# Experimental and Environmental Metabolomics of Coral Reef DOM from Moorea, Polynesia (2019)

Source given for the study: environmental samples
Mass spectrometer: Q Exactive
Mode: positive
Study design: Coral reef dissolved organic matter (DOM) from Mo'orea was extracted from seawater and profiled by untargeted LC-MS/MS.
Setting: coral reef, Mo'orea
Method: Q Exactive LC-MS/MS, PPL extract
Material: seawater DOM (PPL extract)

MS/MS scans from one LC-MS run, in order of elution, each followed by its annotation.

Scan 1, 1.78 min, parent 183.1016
strong (>30%): 93.0700 [C7H9+ loss of C3H6O3] 95.0856 [C7H11+ loss of C3H4O3] 97.0649 [C6H9O+ loss of C4H6O2] 99.0441 [C5H7O2+ loss of C5H8O] 123.0805 125.0598 [C7H9O2+ loss of C3H6O] 137.0962 [C9H13O+ loss of CH2O2] 165.0911 [C10H13O2+ loss of H2O] 183.1013 [precursor]
medium (5-30%): 79.0544 [C6H7+] 81.0701 [C6H9+] 95.0492 [C6H7O+ loss of C4H8O2] 101.0597 [C5H9O2+ loss of C5H6O] 105.0700 [C8H9+ loss of C2H6O3] 109.0649 [C7H9O+ loss of C3H6O2] 109.1013 [C8H13+ loss of C2H2O3] 113.0598 [C6H9O2+ loss of C4H6O] 113.9638 119.0856 [C9H11+ loss of CH2O2 + H2O] 127.0754 [C7H11O2+ loss of C3H4O] 141.0910 [C8H13O2+ loss of C2H2O] 147.0805 [C10H11O+ loss of 2 H2O] 155.1067 [C9H15O2+ loss of CO]
weak (<5%): 83.0493 [C5H7O+] 85.0286 85.0649 91.0543 107.0492 121.0647 123.0445 124.0759 131.9743 137.0609 141.9586 165.0550
Composition C10H15O3+; not identified further.

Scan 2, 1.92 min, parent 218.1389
strong (>30%): 165.0912 [C10H13O2+ loss of 2 H2O + NH3] 183.1018 [C10H15O3+ loss of H2O + NH3]
medium (5-30%): 99.0442 [C5H7O2+] 123.0805 125.0599 [C7H9O2+ loss of C3H11NO2] 127.0755 [C7H11O2+ loss of C3H9NO2] 137.0963 [C9H13O+ loss of CH7NO3] 141.0911 [C8H13O2+ loss of C2H7NO2] 155.1068 [C9H15O2+ loss of CH5NO2]
weak (<5%): 81.0701 93.0700 95.0492 95.0856 [C7H11+] 97.0650 109.0649 113.0961 119.0857 [C9H11+ loss of CH9NO4] 138.0549 147.0805 151.0756 [C9H11O2+ loss of CH9NO2] 156.1385 169.0862 183.0682 201.1126
C10H20NO4+; most likely C10H16O4 as [M+NH4]+. No structure assigned.
Candidates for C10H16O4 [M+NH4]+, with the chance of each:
- 6,9-dioxo-decanoic acid, CC(=O)CCC(=O)CCCCC(=O)O 0.12
- none of these 0.88

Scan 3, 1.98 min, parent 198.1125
strong (>30%): 124.0758 [C7H10NO+ loss of C3H6O2] 166.0864 [C9H12NO2+ loss of CH4O]
medium (5-30%): 87.0451 93.0699 [C7H9+] 121.0649 [C8H9O+ loss of C2H7NO2] 138.0918 [C8H12NO+ loss of C2H4O2] 139.0754 [C8H11O2+ loss of C2H5NO] 148.0755 [C9H10NO+ loss of CH6O2] 149.0598 [C9H9O2+ loss of CH7NO] 153.0910 [C9H13O2+ loss of CH3NO] 156.1021 [C8H14NO2+ loss of C2H2O] 180.0654 180.1004 181.0859 [C10H13O3+ loss of NH3] 198.1120 [precursor]
weak (<5%): 79.0555 81.0711 95.0864 96.0816 103.0764 110.0610 111.0813 123.0686 123.0812 135.0806 [C9H11O+ loss of CH5NO2] 138.0555 151.0628 152.0699 152.1072 152.1440 156.0658 162.0916 163.0757 [C10H11O2+ loss of H2O + NH3] 170.0812
Composition C10H16NO3+; not identified further.

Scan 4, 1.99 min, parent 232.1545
strong (>30%): 85.0285 [C4H5O2+] 137.0599 [C8H9O2+ loss of C3H13NO2] 197.0809 232.1541 [precursor]
medium (5-30%): 83.0494 [C5H7O+] 95.0492 [C6H7O+] 97.0647 [C6H9O+] 99.0441 [C5H7O2+] 109.0649 [C7H9O+] 123.0805 125.0599 [C7H9O2+] 127.0755 [C7H11O2+] 137.0960 [C9H13O+ loss of C2H9NO3] 151.0753 [C9H11O2+ loss of C2H11NO2] 151.1115 [C10H15O+ loss of CH7NO3] 155.0704 [C8H11O3+ loss of C3H11NO] 169.0860 [C9H13O3+ loss of C2H9NO] 173.0810 [C8H13O4+ loss of C3H9N] 179.0704 179.1068 [C11H15O2+ loss of 2 H2O + NH3] 183.0655 185.9914 197.1174 [C11H17O3+ loss of H2O + NH3] 215.0917 215.1274 [C11H19O4+ loss of NH3]
weak (<5%): 81.0703 [C6H9+] 111.0441 [C6H7O2+] 119.0857 [C9H11+] 126.0552 133.1014 [C10H13+ loss of CH9NO4] 135.1019 [C6H15O3+ loss of C5H7NO] 138.0550 140.0707 141.0547 152.0710 [C8H10NO2+ loss of C3H12O2] 172.0968 [C8H14NO3+ loss of C3H8O]
C11H22NO4+; most likely C11H18O4 as [M+NH4]+. No structure assigned.

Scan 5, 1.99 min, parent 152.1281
strong (>30%): 117.0911 [C6H13O2+ loss of H2O + NH3] 135.1016 [C6H15O3+ loss of NH3]
medium (5-30%): 94.0652 110.0602 124.0758 134.0600
weak (<5%): 82.0653 91.0542 99.0804 106.0653 107.0490 129.0207
C6H18NO3+; most likely C6H14O3 as [M+NH4]+. No structure assigned.
Candidates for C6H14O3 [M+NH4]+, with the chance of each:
- Trimethylolpropane, CCC(CO)(CO)CO 0.25
- 1,1'-oxydi-2-propanol, CC(O)COCC(C)O 0.13
- 3-(3-hydroxypropoxy)propan-1-ol, OCCCOCCCO 0.03
- none of these 0.59

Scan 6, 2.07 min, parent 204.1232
strong (>30%): 81.0701 [C6H9+] 109.0649 [C7H9O+ loss of C2H9NO3] 127.0753 [C7H11O2+ loss of C2H7NO2] 141.0910 [C8H13O2+ loss of CH5NO2] 151.0755 [C9H11O2+ loss of 2 H2O + NH3] 169.0860 [C9H13O3+ loss of H2O + NH3] 187.0967 [C9H15O4+ loss of NH3]
medium (5-30%): 95.0855 [C7H11+] 99.0805 [C6H11O+] 117.0102 123.0805 126.0550 126.0916 138.0551
weak (<5%): 79.0544 84.0446 89.0154 95.0493 97.0650 [C6H9O+] 98.0965 99.0440 105.0699 107.0856 111.0441 [C6H7O2+ loss of C3H11NO2] 112.0762 125.0598 129.0100 137.0597 [C8H9O2+ loss of CH9NO2] 144.0661 144.1016 147.0207 154.0864 162.0676 186.0667 186.1122 204.1213 [precursor]
Composition C9H18NO4+; not identified further.

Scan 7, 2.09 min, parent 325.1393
strong (>30%): 307.1287 [C15H19N2O5+ loss of H2O] 325.1402 [precursor]
medium (5-30%): 95.0491 [C6H7O+] 97.0648 [C6H9O+] 109.0649 [C7H9O+] 121.0648 [C8H9O+] 123.0805 124.0755 [C7H10NO+] 135.0804 [C9H11O+] 147.0805 [C10H11O+] 149.0964 [C10H13O+] 152.0705 [C8H10NO2+] 173.0962 [C12H13O+] 175.0755 [C11H11O2+] 220.0976 [C12H14NO3+] 244.0970 [C14H14NO3+ loss of CH7NO3] 261.1203 262.1064 279.1339 [C14H19N2O4+ loss of CH2O2] 280.1191 289.0812 289.1170 290.1032 [C15H16NO5+ loss of H2O + NH3] 307.0915 308.1160
weak (<5%): 93.0698 [C7H9+] 99.0440 [C5H7O2+] 119.0857 [C9H11+] 151.0753 [C9H11O2+] 154.0862 [C8H12NO2+] 161.0965 [C11H13O+] 163.0755 [C10H11O2+] 175.1125 [C12H15O+] 191.1071 [C12H15O2+] 234.1124 [C13H16NO3+ loss of C2H5NO3] 261.0863 [C13H13N2O4+ loss of C2H8O2]
Composition C15H21N2O6+; not identified further.

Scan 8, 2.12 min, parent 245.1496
strong (>30%): 99.0441 [C5H7O2+] 140.0707 [C7H10NO2+] 141.0547 [C7H9O3+]
medium (5-30%): 81.0702 [C6H9+] 86.0965 [C5H12N+] 93.0699 [C7H9+] 95.0490 [C6H7O+] 95.0859 [C7H11+] 100.1121 [C6H14N+] 105.0700 [C8H9+] 107.0858 [C8H11+] 109.0649 [C7H9O+] 114.0917 [C6H12NO+] 119.0854 [C9H11+] 121.0648 [C8H9O+] 121.1012 123.0445 [C7H7O2+] 123.0806 125.0595 [C7H9O2+] 125.0961 [C8H13O+] 135.0804 [C9H11O+] 142.0497 [C6H8NO3+] 145.1014 149.0963 [C10H13O+ loss of CH8N2O3] 151.0754 [C9H11O2+ loss of C2H10N2O2] 153.0909 [C9H13O2+ loss of C2H8N2O2] 158.0812 [C7H12NO3+ loss of C4H9NO] 163.0756 [C10H11O2+ loss of CH10N2O2] 167.0705 [C9H11O3+ loss of C2H10N2O] 167.1070 [C10H15O2+ loss of CH6N2O2] 182.0811 [C9H12NO3+ loss of C2H9NO] 195.1015 199.1119 200.0923 [C9H14NO4+ loss of C2H7N] 209.1174 228.1598
Composition C11H21N2O4+; not identified further.

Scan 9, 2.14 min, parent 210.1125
strong (>30%): 107.0703 [C4H11O3+] 165.0547 [C9H9O3+ loss of C2H7N] 210.1132 [precursor]
medium (5-30%): 87.0442 [C4H7O2+] 89.0598 99.0440 [C5H7O2+] 131.0705 [C6H11O3+ loss of C5H5N] 164.0695 164.1053 192.0632 192.1001 192.1374 195.0749
weak (<5%): 91.0542 93.0699 95.0494 103.0755 109.0649 [C7H9O+] 110.0682 117.0548 133.0648 135.0807 136.0760 137.0597 150.0549 150.0910 150.1005 151.0757 152.0794 165.0917 165.1123 168.0651 175.0971 182.0809 193.0863
Composition C11H16NO3+; not identified further.

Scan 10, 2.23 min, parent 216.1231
strong (>30%): 141.0546 [C7H9O3+ loss of C3H9NO] 181.0860 [C10H13O3+ loss of H2O + NH3] 198.0761 199.0967 [C10H15O4+ loss of NH3] 216.1230 [precursor]
medium (5-30%): 93.0699 [C7H9+] 95.0492 [C6H7O+] 99.0441 [C5H7O2+] 111.0806 [C7H11O+] 121.1013 124.0757 135.0804 [C9H11O+ loss of CH7NO3] 139.0754 [C8H11O2+ loss of C2H7NO2] 153.0912 [C9H13O2+ loss of CH5NO2] 154.1223 [C9H16NO+ loss of CH2O3] 163.0753 [C10H11O2+ loss of 2 H2O + NH3] 163.1113 170.0813 [C8H12NO3+ loss of C2H6O] 181.1213
weak (<5%): 81.0701 83.0493 97.0649 107.0858 [C8H11+] 109.0651 111.0442 121.0648 [C8H9O+ loss of C2H9NO3] 135.1168 142.0865 142.1592 152.0702 156.1022 198.1129 198.1492 198.9760
C10H18NO4+; most likely C10H14O4 as [M+NH4]+. No structure assigned.

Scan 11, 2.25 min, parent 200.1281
strong (>30%): 99.0441 [C5H7O2+] 110.0601 [C6H8NO+ loss of C4H10O2] 141.0546 [C7H9O3+ loss of C3H9N]
medium (5-30%): 123.0441 [C7H7O2+ loss of C3H11NO] 140.0706 [C7H10NO2+ loss of C3H8O]
weak (<5%): 95.0492 142.0862 168.1019 [C9H14NO2+ loss of CH4O] 200.1267 [precursor]
Composition C10H18NO3+; not identified further.

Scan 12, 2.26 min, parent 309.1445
strong (>30%): 291.1335 [C15H19N2O4+ loss of H2O] 309.1452 [precursor]
medium (5-30%): 93.0699 [C7H9+] 99.0441 [C5H7O2+] 105.0699 [C8H9+] 109.0649 [C7H9O+] 123.0805 124.0755 [C7H10NO+] 131.0858 [C10H11+] 133.1012 [C10H13+] 145.1011 [C11H13+] 151.0753 [C9H11O2+] 161.0962 [C11H13O+] 203.1067 [C13H15O2+] 246.1121 [C14H16NO3+ loss of CH5NO2] 247.1441 [C14H19N2O2+ loss of CH2O3] 263.1060 263.1411 273.1210 291.0978 291.1612 292.0822 292.1212
weak (<5%): 95.0492 [C6H7O+] 97.0649 [C6H9O+] 125.0595 [C7H9O2+] 135.0806 [C9H11O+] 138.0913 [C8H12NO+] 149.0962 [C10H13O+] 157.1013 [C12H13+] 165.0913 [C10H13O2+] 173.0960 [C12H13O+] 181.0862 [C10H13O3+] 231.1377 249.1213 273.0853
Composition C15H21N2O5+; not identified further.

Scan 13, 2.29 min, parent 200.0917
strong (>30%): 99.0441 [C5H7O2+] 141.0546 [C7H9O3+ loss of C2H5NO]
medium (5-30%): 110.0601 [C6H8NO+ loss of C3H6O3] 123.0441 [C7H7O2+ loss of C2H7NO2] 140.0706 [C7H10NO2+ loss of C2H4O2]
weak (<5%): 95.0491
Composition C9H14NO4+; not identified further.

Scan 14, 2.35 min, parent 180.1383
strong (>30%): 163.1118 [C11H15O+ loss of NH3] 180.1383 [precursor]
medium (5-30%): 91.0543 [C7H7+ loss of C4H11NO] 120.0808 [C8H10N+ loss of C3H8O] 134.0965 [C9H12N+ loss of C2H6O] 135.1168 [C10H15+ loss of CH3NO] 138.0913 [C8H12NO+ loss of C3H6] 145.1013 [C11H13+ loss of H2O + NH3] 162.0912
weak (<5%): 79.0545 80.0496 [C5H6N+] 82.0655 87.0443 93.0700 [C7H9+ loss of C4H9NO] 95.0856 [C7H11+ loss of C4H7NO] 99.0442 105.0699 [C8H9+ loss of C3H9NO] 106.0653 [C7H8N+ loss of C4H10O] 107.0856 [C8H11+ loss of C3H7NO] 108.0807 [C7H10N+ loss of C4H8O] 117.0698 [C9H9+ loss of C2H9NO] 119.0854 [C9H11+ loss of C2H7NO] 121.0649 121.1011 122.0602 134.0596 135.0806 136.0760 137.0961 [C9H13O+ loss of C2H5N] 148.0757 152.0708 152.1068 [C9H14NO+ loss of C2H4] 162.0549 162.1121 162.1279 [C11H16N+ loss of H2O] 163.0874
Composition C11H18NO+; not identified further.

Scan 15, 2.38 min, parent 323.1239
strong (>30%): 305.1133 [C15H17N2O5+ loss of H2O] 323.1241 [precursor]
medium (5-30%): 93.0698 [C7H9+] 95.0493 [C6H7O+] 99.0441 [C5H7O2+] 107.0855 [C8H11+] 109.0648 [C7H9O+] 121.0648 [C8H9O+] 123.0804 124.0756 [C7H10NO+] 135.0804 [C9H11O+] 145.1014 [C11H13+] 149.0962 [C10H13O+] 151.0757 [C9H11O2+] 161.0963 [C11H13O+] 166.0979 173.0953 [C12H13O+] 177.0915 [C11H13O2+] 189.0913 [C12H13O2+] 192.0768 210.0874 216.1024 [C13H14NO2+] 232.0976 [C13H14NO3+ loss of C2H5NO3] 234.1127 [C13H16NO3+ loss of C2H3NO3] 259.1062 260.0929 261.1239 [C14H17N2O3+ loss of CH2O3] 263.1035 [C13H15N2O4+ loss of C2H4O2] 273.0869 [C14H13N2O4+ loss of CH6O2] 277.1178 [C14H17N2O4+ loss of CH2O2] 287.1019 [C15H15N2O4+ loss of 2 H2O] 287.1349 291.0983 [C14H15N2O5+ loss of CH4O] 305.1487 306.0973 [C15H16NO6+ loss of NH3] 306.1365
Composition C15H19N2O6+; not identified further.

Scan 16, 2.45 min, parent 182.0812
strong (>30%): 95.0492 [C6H7O+ loss of C3H5NO2] 123.0441 [C7H7O2+ loss of C2H5NO]
medium (5-30%): 140.0706 [C7H10NO2+ loss of C2H2O] 164.1068 182.0807 [precursor]
weak (<5%): 94.0654 [C6H8N+ loss of C3H4O3] 98.0602 [C5H8NO+ loss of C4H4O2] 103.0755 136.0757 [C8H10NO+ loss of CH2O2] 141.0547 [C7H9O3+ loss of C2H3N] 150.0916 164.0693
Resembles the [M+H]+ spectrum of Vanillin (COc1cc(C=O)ccc1O, m/z 153.0546); the precursor differs by +CH3N. Ion C9H12NO3+, neutral C9H11NO3. The formula is firmer than the structure.

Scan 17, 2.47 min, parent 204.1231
strong (>30%): 81.0701 [C6H9+] 109.0649 141.0910 [C8H13O2+ loss of CH5NO2] 151.0755 [C9H11O2+ loss of 2 H2O + NH3] 169.0860 [C9H13O3+ loss of H2O + NH3] 187.0967 [C9H15O4+ loss of NH3]
medium (5-30%): 95.0856 99.0805 111.0441 [C6H7O2+ loss of C3H11NO2] 123.0805 127.0754 [C7H11O2+ loss of C2H7NO2] 138.0552
weak (<5%): 79.0544 [C6H7+] 83.0493 [C5H7O+] 95.0493 97.0650 99.0441 [C5H7O2+] 105.0700 107.0855 [C8H11+ loss of CH7NO4] 125.0599 [C7H9O2+ loss of C2H9NO2] 125.0965 [C8H13O+ loss of CH5NO3] 126.0551 126.0913 133.0655 137.0600 144.0656 [C6H10NO3+ loss of C3H8O] 144.1019 155.0704 159.1016
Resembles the [M+NH4]+ spectrum of gamma-Octanolactone (CCCCC1CCC(=O)O1, m/z 160.1332); the precursor differs by +CO2. Likely C9H14O4, observed as [M+NH4]+. Treat the relationship as a lead only.

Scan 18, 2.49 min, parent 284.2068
strong (>30%): 89.0598 [C4H9O2+] 133.0859 [C6H13O3+] 239.1490 [C10H23O6+ loss of C2H7N]
medium (5-30%): 103.0390 [C4H7O3+] 177.1123
weak (<5%): 87.0441 99.0441 [C5H7O2+] 107.0705 114.0916 135.1016 151.0965 [C6H15O4+] 195.1229 [C8H19O5+ loss of C4H11NO] 231.1378 249.1125 249.1490 266.1023 266.1445 267.1302
C12H30NO6+; most likely C12H26O6 as [M+NH4]+. No structure assigned. Likely class: Organooxygen compounds.
Candidates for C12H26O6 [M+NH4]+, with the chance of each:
- 3,6,9,12,15-Pentaoxaheptadecan-1-ol, CCOCCOCCOCCOCCOCCO 0.41
- none of these 0.59
